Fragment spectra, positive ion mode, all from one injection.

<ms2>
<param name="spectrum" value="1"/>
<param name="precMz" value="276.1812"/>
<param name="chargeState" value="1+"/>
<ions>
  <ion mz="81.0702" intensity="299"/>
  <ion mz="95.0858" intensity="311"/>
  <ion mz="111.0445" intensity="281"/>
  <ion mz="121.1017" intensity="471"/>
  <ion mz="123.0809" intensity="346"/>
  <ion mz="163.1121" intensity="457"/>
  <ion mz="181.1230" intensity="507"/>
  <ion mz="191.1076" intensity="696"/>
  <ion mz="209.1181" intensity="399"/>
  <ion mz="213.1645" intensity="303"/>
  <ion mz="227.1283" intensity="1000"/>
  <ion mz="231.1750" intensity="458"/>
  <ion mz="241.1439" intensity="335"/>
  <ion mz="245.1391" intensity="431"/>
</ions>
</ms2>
C13H26NO5+; most likely C13H22O5 as [M+NH4]+. No structure assigned. It comes off at 216 s.
Peak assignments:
- 81.0702 C6H9+
- 95.0858 C7H11+
- 111.0445 C6H7O2+
- 123.0809 C8H11O+
- 163.1121 C11H15O+
- 181.1230 C11H17O2+
- 191.1076 C12H15O2+
- 209.1181 C12H17O3+
- 227.1283 C12H19O4+
- 241.1439 C13H21O4+
- 245.1391 C12H21O5+

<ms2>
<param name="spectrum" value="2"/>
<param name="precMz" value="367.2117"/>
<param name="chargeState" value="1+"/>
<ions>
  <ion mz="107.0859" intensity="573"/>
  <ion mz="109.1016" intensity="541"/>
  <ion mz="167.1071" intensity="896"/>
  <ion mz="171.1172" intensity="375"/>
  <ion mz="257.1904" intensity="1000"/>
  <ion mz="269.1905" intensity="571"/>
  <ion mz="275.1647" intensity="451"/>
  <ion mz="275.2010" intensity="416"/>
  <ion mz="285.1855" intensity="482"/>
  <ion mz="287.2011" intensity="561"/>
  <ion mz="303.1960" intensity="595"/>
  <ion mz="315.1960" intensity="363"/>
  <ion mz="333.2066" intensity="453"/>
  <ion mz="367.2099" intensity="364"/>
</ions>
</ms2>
Composition C20H31O6+; not identified further. It comes off at 219 s.
Peak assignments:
- 107.0859 C8H11+
- 109.1016 C8H13+
- 167.1071 C10H15O2+
- 171.1172 C13H15+
- 257.1904 C18H25O+
- 269.1905 C19H25O+
- 275.1647 C17H23O3+
- 275.2010 C18H27O2+
- 285.1855 C19H25O2+
- 287.2011 C19H27O2+
- 303.1960 C19H27O3+
- 367.2099 precursor

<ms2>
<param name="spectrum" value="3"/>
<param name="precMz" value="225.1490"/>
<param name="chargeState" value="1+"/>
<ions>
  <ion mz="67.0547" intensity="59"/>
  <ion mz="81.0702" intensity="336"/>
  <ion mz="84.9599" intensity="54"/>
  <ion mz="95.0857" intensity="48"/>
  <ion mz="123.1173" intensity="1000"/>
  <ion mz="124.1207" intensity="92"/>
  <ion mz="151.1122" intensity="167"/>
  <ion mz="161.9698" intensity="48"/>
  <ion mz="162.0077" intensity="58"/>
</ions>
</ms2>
Composition C13H21O3+; not identified further. It comes off at 217 s.
Peak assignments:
- 67.0547 C5H7+
- 81.0702 C6H9+
- 95.0857 C7H11+
- 123.1173 C9H15+
- 151.1122 C10H15O+

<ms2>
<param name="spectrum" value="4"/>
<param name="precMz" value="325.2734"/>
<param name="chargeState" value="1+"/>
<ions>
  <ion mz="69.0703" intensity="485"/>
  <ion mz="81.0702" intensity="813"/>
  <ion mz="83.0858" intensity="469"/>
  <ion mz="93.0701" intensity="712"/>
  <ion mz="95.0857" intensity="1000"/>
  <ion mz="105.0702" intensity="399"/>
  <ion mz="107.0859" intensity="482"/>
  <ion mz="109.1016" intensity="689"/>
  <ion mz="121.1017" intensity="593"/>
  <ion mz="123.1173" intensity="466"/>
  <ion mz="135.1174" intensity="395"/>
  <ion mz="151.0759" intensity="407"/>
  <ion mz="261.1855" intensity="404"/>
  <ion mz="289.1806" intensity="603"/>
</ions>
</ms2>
Composition C20H37O3+; not identified further. It comes off at 234 s.
Peak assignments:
- 69.0703 C5H9+
- 81.0702 C6H9+
- 83.0858 C6H11+
- 93.0701 C7H9+
- 95.0857 C7H11+
- 105.0702 C8H9+
- 107.0859 C8H11+
- 109.1016 C8H13+
- 123.1173 C9H15+
- 135.1174 C10H15+
- 151.0759 C9H11O2+

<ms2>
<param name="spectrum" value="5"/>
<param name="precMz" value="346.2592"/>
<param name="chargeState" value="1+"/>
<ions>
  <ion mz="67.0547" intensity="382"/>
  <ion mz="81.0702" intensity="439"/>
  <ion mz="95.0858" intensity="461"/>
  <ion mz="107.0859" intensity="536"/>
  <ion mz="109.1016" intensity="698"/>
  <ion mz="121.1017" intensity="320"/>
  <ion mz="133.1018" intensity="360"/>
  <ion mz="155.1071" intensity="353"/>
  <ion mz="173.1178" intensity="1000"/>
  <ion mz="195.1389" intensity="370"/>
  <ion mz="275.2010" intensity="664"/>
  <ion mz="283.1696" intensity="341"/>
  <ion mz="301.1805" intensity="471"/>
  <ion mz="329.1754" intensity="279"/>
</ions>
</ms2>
C18H36NO5+; most likely C18H32O5 as [M+NH4]+. No structure assigned. It comes off at 214 s.
Peak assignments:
- 67.0547 C5H7+
- 81.0702 C6H9+
- 95.0858 C7H11+
- 107.0859 C8H11+
- 109.1016 C8H13+
- 133.1018 C10H13+
- 155.1071 C9H15O2+
- 173.1178 C9H17O3+
- 275.2010 C18H27O2+

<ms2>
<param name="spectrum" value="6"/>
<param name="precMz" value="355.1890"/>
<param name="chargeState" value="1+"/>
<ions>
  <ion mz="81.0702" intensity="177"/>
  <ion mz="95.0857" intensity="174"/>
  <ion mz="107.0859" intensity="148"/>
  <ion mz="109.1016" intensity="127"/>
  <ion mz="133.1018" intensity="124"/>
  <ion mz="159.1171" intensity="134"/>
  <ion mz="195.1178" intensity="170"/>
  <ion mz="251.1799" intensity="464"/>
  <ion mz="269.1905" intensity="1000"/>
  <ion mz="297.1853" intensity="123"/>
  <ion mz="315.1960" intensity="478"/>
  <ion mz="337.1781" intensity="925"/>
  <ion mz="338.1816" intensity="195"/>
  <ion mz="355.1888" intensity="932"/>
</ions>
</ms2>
C20H28NaO4+; most likely C20H28O4 as [M+Na]+. No structure assigned. It comes off at 238 s.
Peak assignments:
- 81.0702 C6H9+
- 95.0857 C7H11+
- 107.0859 C8H11+
- 109.1016 C8H13+
- 133.1018 C10H13+
- 159.1171 C12H15+
- 195.1178 C15H15+
- 251.1799 C19H23+
- 269.1905 C19H25O+
- 297.1853 C20H25O2+
- 315.1960 C20H27O3+
- 337.1781 C20H26NaO3+
- 355.1888 precursor

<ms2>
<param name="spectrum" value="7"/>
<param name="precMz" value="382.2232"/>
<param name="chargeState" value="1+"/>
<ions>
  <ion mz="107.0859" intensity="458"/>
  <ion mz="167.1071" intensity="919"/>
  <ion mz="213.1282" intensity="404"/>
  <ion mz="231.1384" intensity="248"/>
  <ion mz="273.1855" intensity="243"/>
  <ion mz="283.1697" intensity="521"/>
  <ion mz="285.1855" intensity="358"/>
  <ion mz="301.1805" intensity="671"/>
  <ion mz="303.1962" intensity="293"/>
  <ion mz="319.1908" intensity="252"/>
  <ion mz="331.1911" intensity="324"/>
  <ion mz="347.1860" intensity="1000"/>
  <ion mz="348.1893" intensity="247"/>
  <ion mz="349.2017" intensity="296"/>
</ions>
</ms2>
C20H32NO6+; most likely C20H28O6 as [M+NH4]+. No structure assigned. It comes off at 215 s.
Peak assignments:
- 107.0859 C8H11+
- 167.1071 C10H15O2+
- 231.1384 C15H19O2+
- 273.1855 C18H25O2+
- 283.1697 C19H23O2+
- 285.1855 C19H25O2+
- 301.1805 C19H25O3+
- 303.1962 C19H27O3+
- 319.1908 C19H27O4+
- 347.1860 C20H27O5+

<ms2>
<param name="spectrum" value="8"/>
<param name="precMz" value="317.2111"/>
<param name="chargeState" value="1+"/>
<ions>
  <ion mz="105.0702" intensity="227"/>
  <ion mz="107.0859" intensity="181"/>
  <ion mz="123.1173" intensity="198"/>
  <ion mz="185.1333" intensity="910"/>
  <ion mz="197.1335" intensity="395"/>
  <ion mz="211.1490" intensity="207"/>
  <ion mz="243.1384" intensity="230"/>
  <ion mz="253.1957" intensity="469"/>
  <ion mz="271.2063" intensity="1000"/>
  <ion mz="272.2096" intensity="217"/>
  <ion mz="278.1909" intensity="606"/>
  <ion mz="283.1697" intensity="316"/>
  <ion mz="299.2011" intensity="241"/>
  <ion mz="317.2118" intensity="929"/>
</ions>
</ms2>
C20H29O3+; most likely C20H28O3 as [M+H]+. No structure assigned. It comes off at 223 s.
Peak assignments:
- 105.0702 C8H9+
- 107.0859 C8H11+
- 123.1173 C9H15+
- 185.1333 C14H17+
- 197.1335 C15H17+
- 211.1490 C16H19+
- 243.1384 C16H19O2+
- 253.1957 C19H25+
- 271.2063 C19H27O+
- 283.1697 C19H23O2+
- 299.2011 C20H27O2+
- 317.2118 precursor
Possible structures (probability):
- CC(C)(O)c1ccc2c(c1)CCC1C(C)(C(=O)O)CCCC21C as [M+H]+ (48%)
- CC(C)c1ccc2c(c1)C(O)CC1C(C)(C(=O)O)CCCC21C as [M+H]+ (10%)
- CC1(C(=O)O)CCCC2(C)C1CCC13CC(CCC21)C1(CO)OC31 as [M+H-H2O]+ (10%)
- 12-hydroxy-kaura-9(11),16-dien-18-oic acid, C=C1CC23CCC4C(C)(C(=O)O)CCCC4(C)C2=CC(O)C1C3 as [M+H]+ (9%)
- C=C1C(=O)C23CCC4C(C)(C(=O)O)CCCC4(C)C2CCC1C3 as [M+H]+ (3%)
- none of these (20%)

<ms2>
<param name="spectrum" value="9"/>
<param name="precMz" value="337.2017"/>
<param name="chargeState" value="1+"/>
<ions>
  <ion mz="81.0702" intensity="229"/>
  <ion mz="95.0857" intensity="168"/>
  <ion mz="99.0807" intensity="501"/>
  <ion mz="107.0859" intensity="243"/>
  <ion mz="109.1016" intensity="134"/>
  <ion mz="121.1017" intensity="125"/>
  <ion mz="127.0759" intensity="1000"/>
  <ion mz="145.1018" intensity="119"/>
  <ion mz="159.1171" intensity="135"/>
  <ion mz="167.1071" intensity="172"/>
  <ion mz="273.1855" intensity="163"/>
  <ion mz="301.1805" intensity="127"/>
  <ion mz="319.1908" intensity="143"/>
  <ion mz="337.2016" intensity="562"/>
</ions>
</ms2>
Best ion formula, uncertain: C19H29O5+. It comes off at 233 s.
Peak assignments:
- 81.0702 C6H9+
- 95.0857 C7H11+
- 99.0807 C6H11O+
- 107.0859 C8H11+
- 109.1016 C8H13+
- 127.0759 C7H11O2+
- 145.1018 C11H13+
- 159.1171 C12H15+
- 167.1071 C10H15O2+
- 273.1855 C18H25O2+
- 301.1805 C19H25O3+
- 319.1908 C19H27O4+
- 337.2016 precursor

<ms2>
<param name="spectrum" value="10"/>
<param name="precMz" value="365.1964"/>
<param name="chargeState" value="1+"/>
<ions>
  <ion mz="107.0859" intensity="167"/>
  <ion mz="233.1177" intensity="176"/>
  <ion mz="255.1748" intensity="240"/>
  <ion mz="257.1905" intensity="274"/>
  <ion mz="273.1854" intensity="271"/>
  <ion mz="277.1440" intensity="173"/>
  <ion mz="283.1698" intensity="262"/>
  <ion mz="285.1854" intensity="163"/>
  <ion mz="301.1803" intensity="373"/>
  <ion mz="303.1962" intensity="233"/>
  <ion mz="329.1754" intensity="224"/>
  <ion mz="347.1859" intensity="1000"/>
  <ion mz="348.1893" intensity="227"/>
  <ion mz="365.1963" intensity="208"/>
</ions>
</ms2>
Composition C20H29O6+; not identified further. It comes off at 221 s.
Peak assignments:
- 107.0859 C8H11+
- 233.1177 C14H17O3+
- 255.1748 C18H23O+
- 257.1905 C18H25O+
- 273.1854 C18H25O2+
- 277.1440 C16H21O4+
- 283.1698 C19H23O2+
- 285.1854 C19H25O2+
- 301.1803 C19H25O3+
- 303.1962 C19H27O3+
- 329.1754 C20H25O4+
- 347.1859 C20H27O5+
- 365.1963 precursor

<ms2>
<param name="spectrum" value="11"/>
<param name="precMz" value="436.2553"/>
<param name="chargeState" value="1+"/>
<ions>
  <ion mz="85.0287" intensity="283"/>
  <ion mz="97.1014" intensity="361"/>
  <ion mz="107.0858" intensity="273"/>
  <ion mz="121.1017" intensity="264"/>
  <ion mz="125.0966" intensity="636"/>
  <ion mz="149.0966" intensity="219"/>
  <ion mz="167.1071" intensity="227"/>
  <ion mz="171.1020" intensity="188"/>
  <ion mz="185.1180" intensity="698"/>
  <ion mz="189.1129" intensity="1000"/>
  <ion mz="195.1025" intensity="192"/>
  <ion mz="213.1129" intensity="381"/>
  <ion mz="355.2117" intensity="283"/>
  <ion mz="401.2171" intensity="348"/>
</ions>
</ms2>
C20H38NO9+; most likely C20H34O9 as [M+NH4]+. No structure assigned. It comes off at 220 s.
Peak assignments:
- 85.0287 C4H5O2+
- 97.1014 C7H13+
- 107.0858 C8H11+
- 125.0966 C8H13O+
- 149.0966 C10H13O+
- 167.1071 C10H15O2+
- 171.1020 C9H15O3+
- 185.1180 C10H17O3+
- 189.1129 C9H17O4+
- 195.1025 C11H15O3+
- 213.1129 C11H17O4+
- 355.2117 C19H31O6+
- 401.2171 C20H33O8+

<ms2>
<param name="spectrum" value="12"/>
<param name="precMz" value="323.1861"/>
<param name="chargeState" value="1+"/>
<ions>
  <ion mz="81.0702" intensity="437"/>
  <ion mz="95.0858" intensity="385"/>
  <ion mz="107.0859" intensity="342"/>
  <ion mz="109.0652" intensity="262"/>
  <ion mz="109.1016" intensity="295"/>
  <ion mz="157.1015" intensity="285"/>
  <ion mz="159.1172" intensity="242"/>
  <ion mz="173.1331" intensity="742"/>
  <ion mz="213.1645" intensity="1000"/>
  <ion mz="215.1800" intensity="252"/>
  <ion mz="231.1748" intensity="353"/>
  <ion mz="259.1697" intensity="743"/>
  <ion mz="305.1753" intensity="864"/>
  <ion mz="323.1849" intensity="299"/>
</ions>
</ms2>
Composition C18H27O5+; not identified further. It comes off at 216 s.
Peak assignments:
- 81.0702 C6H9+
- 95.0858 C7H11+
- 107.0859 C8H11+
- 109.0652 C7H9O+
- 109.1016 C8H13+
- 157.1015 C12H13+
- 159.1172 C12H15+
- 173.1331 C13H17+
- 213.1645 C16H21+
- 215.1800 C16H23+
- 231.1748 C16H23O+
- 259.1697 C17H23O2+
- 305.1753 C18H25O4+
- 323.1849 precursor

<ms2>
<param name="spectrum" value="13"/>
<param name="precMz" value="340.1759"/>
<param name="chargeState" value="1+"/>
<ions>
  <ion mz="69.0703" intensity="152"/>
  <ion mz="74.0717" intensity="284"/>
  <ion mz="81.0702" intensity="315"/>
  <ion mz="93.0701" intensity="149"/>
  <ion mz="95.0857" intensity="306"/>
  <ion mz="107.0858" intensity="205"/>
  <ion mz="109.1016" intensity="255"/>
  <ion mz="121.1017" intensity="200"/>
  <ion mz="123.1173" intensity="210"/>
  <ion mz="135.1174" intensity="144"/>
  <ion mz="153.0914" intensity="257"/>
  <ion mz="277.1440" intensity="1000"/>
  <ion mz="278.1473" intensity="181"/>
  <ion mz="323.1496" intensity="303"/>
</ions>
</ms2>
C17H26NO6+; most likely C17H22O6 as [M+NH4]+. No structure assigned. It comes off at 212 s.
Peak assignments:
- 69.0703 C5H9+
- 81.0702 C6H9+
- 93.0701 C7H9+
- 95.0857 C7H11+
- 107.0858 C8H11+
- 109.1016 C8H13+
- 123.1173 C9H15+
- 135.1174 C10H15+
- 153.0914 C9H13O2+
- 277.1440 C16H21O4+
- 323.1496 C17H23O6+

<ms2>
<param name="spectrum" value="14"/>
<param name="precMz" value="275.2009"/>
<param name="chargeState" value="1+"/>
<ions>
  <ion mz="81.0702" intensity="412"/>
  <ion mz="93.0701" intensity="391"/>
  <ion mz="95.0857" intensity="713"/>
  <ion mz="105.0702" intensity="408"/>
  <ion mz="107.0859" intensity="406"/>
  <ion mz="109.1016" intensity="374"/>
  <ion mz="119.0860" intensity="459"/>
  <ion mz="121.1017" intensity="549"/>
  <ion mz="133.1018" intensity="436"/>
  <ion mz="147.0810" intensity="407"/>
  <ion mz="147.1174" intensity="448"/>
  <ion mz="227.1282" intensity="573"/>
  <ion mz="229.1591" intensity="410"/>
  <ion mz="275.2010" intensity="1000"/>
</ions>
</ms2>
Composition C18H27O2+; not identified further. It comes off at 231 s.
Peak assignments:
- 81.0702 C6H9+
- 93.0701 C7H9+
- 95.0857 C7H11+
- 105.0702 C8H9+
- 107.0859 C8H11+
- 109.1016 C8H13+
- 119.0860 C9H11+
- 133.1018 C10H13+
- 147.0810 C10H11O+
- 147.1174 C11H15+
- 229.1591 C16H21O+
- 275.2010 precursor

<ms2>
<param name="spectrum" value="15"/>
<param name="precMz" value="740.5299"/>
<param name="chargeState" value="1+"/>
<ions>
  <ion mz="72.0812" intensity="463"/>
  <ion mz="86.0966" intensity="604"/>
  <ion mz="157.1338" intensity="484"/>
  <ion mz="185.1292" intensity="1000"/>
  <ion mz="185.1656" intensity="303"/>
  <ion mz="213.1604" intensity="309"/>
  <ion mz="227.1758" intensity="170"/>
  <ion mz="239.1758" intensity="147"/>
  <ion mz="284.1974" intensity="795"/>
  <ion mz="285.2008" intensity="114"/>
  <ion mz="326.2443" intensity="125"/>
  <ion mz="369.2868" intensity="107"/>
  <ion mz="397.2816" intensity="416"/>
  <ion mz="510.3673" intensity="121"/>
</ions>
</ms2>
C37H70N7O8+; most likely C37H69N7O8 as [M+H]+. No structure assigned. It comes off at 212 s.
Peak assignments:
- 72.0812 C4H10N+
- 86.0966 C5H12N+
- 157.1338 C8H17N2O+
- 185.1292 C9H17N2O2+
- 185.1656 C10H21N2O+
- 213.1604 C11H21N2O2+
- 227.1758 C12H23N2O2+
- 239.1758 C13H23N2O2+
- 284.1974 C14H26N3O3+
- 326.2443 C17H32N3O3+
- 369.2868 C19H37N4O3+
- 510.3673 C26H48N5O5+

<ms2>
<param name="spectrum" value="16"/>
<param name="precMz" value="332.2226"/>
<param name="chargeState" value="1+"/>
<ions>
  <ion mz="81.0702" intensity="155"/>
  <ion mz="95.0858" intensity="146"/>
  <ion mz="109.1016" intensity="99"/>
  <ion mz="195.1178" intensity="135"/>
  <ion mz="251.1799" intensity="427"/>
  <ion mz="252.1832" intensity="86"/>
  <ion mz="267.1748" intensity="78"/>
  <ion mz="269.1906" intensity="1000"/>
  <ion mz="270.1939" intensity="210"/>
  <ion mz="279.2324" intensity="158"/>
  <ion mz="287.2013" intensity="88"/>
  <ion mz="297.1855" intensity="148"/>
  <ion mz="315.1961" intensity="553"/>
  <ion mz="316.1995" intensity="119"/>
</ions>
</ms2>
C20H30NO3+; most likely C20H26O3 as [M+NH4]+. No structure assigned. It comes off at 238 s.
Peak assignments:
- 81.0702 C6H9+
- 95.0858 C7H11+
- 109.1016 C8H13+
- 251.1799 C19H23+
- 267.1748 C19H23O+
- 269.1906 C19H25O+
- 287.2013 C19H27O2+
- 297.1855 C20H25O2+
- 315.1961 C20H27O3+

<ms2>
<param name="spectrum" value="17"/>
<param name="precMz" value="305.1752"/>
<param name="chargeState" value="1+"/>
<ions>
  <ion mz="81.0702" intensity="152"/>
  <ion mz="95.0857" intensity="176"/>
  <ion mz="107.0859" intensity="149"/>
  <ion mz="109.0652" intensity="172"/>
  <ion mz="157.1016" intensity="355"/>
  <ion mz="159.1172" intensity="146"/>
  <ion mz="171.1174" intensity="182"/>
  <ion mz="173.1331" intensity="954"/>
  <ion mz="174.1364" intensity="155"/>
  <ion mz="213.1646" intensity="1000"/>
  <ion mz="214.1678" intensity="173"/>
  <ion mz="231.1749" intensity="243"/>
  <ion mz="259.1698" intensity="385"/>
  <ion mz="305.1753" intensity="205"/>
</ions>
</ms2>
Composition C18H25O4+; not identified further. May be an in-source fragment of scan 12. It comes off at 216 s.
Peak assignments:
- 81.0702 C6H9+
- 95.0857 C7H11+
- 107.0859 C8H11+
- 109.0652 C7H9O+
- 157.1016 C12H13+
- 159.1172 C12H15+
- 171.1174 C13H15+
- 173.1331 C13H17+
- 213.1646 C16H21+
- 231.1749 C16H23O+
- 259.1698 C17H23O2+
- 305.1753 precursor

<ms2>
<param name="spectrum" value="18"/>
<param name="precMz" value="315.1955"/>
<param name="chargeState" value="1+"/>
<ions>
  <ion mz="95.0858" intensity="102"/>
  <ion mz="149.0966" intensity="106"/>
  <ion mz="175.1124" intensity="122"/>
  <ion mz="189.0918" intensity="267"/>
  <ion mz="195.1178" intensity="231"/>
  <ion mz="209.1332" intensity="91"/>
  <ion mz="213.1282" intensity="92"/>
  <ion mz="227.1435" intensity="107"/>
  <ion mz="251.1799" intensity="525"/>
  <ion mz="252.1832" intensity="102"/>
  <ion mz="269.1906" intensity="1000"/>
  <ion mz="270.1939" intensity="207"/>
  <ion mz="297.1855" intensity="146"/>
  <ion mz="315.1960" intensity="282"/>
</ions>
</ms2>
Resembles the [M+H-H2O]+ spectrum of 7-hydroxy-1,4a-dimethyl-9-oxo-7-propan-2-yl-2,3,4,4b,5,6,10,10a-octahydrophenanthrene-1-carboxylic acid (CC(C)C1(O)C=C2C(=O)CC3C(C)(C(=O)O)CCCC3(C)C2CC1, m/z 317.2111); the precursor differs by -H2. Ion formula C20H27O3+. The formula is firmer than the structure. It comes off at 225 s.
Peak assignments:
- 95.0858 C7H11+
- 149.0966 C10H13O+
- 175.1124 C12H15O+
- 195.1178 C15H15+
- 209.1332 C16H17+
- 213.1282 C15H17O+
- 227.1435 C16H19O+
- 251.1799 C19H23+
- 269.1906 C19H25O+
- 297.1855 C20H25O2+
- 315.1960 precursor

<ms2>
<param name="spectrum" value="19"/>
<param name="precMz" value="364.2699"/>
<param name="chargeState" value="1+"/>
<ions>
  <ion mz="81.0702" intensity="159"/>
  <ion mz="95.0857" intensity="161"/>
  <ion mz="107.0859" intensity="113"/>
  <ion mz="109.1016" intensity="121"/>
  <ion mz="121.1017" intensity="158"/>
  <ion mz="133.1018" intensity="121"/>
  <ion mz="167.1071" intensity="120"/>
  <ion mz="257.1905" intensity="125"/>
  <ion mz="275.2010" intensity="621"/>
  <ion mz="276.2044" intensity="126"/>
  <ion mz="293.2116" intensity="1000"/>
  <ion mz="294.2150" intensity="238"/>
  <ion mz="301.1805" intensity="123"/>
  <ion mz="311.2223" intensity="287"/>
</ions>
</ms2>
C18H38NO6+; most likely C18H34O6 as [M+NH4]+. No structure assigned. Class: Fatty Acyls. It comes off at 217 s.
Peak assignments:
- 81.0702 C6H9+
- 95.0857 C7H11+
- 107.0859 C8H11+
- 109.1016 C8H13+
- 133.1018 C10H13+
- 167.1071 C10H15O2+
- 275.2010 C18H27O2+
- 293.2116 C18H29O3+
- 311.2223 C18H31O4+
Possible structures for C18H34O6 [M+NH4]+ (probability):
- Phloionic acid, O=C(O)CCCCCCCC(O)C(O)CCCCCCCC(=O)O (46%)
- none of these (54%)

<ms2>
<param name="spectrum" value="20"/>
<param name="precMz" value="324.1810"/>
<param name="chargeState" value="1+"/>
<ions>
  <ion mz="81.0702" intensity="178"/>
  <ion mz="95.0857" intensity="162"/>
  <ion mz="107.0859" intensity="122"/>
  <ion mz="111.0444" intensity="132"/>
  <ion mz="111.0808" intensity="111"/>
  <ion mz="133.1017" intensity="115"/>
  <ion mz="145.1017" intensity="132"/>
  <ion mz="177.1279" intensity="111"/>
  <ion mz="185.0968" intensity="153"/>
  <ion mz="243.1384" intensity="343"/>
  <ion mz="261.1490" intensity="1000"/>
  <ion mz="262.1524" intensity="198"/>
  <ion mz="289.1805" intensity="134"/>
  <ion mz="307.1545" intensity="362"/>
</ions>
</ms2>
C17H26NO5+; most likely C17H22O5 as [M+NH4]+. No structure assigned. It comes off at 213 s.
Peak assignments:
- 81.0702 C6H9+
- 95.0857 C7H11+
- 107.0859 C8H11+
- 111.0444 C6H7O2+
- 111.0808 C7H11O+
- 133.1017 C10H13+
- 145.1017 C11H13+
- 177.1279 C12H17O+
- 243.1384 C16H19O2+
- 261.1490 C16H21O3+
- 307.1545 C17H23O5+
Possible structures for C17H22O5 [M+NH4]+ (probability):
- Tenulin, CC1CC2OC(=O)C3(C)C2C(OC3(C)O)C2(C)C(=O)C=CC12 (40%)
- none of these (60%)

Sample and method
Organism or sample type: Mus musculus
MS platform: Q Exactive
Sample metadata: material: feces
Study: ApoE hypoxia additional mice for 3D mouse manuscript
Keywords: bile acids, murine
